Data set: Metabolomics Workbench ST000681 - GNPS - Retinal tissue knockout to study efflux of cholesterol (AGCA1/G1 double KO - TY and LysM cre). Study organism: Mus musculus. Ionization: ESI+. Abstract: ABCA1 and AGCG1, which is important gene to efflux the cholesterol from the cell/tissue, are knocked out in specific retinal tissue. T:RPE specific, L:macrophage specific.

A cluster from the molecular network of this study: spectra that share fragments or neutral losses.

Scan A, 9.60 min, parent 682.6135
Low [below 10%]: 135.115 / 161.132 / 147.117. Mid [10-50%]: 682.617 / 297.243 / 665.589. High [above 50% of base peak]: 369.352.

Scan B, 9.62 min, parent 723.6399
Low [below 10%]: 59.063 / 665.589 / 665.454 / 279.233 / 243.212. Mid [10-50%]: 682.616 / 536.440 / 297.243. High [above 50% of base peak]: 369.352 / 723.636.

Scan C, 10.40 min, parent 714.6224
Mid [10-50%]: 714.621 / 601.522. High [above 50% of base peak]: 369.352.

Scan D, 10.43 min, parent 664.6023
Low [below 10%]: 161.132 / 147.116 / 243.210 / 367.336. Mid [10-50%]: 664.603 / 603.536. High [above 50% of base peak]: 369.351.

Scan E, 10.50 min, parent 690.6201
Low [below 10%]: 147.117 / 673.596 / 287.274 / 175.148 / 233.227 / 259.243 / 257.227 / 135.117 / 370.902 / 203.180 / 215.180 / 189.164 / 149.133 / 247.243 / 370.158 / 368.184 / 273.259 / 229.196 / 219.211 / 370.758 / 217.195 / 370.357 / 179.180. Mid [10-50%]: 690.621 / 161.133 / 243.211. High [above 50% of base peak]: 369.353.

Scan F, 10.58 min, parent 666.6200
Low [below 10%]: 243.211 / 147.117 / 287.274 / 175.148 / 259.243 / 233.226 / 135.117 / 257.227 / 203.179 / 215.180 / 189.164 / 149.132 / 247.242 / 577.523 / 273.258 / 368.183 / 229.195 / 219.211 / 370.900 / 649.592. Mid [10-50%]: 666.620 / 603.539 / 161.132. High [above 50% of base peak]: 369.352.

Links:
F - D: 2.018 (+H2)
E - D: 26.018 (+C2H2)
A - D: 18.011 (+H2O)
C - D: 50.020 (+C4H2)
B - A: 41.026 (+C2H3N)

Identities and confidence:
D: Fragments are those of a cholesteryl ester. Mass fits CE 18:3, C45H74O2, as [M+NH4]+.
F: Fragments: 369.352 C27H45+, 243.211 C18H27+, 161.132 C12H17+. CE 18:2, C45H76O2, [M+NH4]+; cholesteryl ester by its class-specific fragments.
E: cholesteryl ester; CE 20:4; C47H76O2; [M+NH4]+. The chain is known only by its carbons and double bonds.
A: The ion is C45H80NO3+.
C: The ion is C49H80NO2+.
B: The ion is C47H83N2O3+. This ion alone may not settle the call.
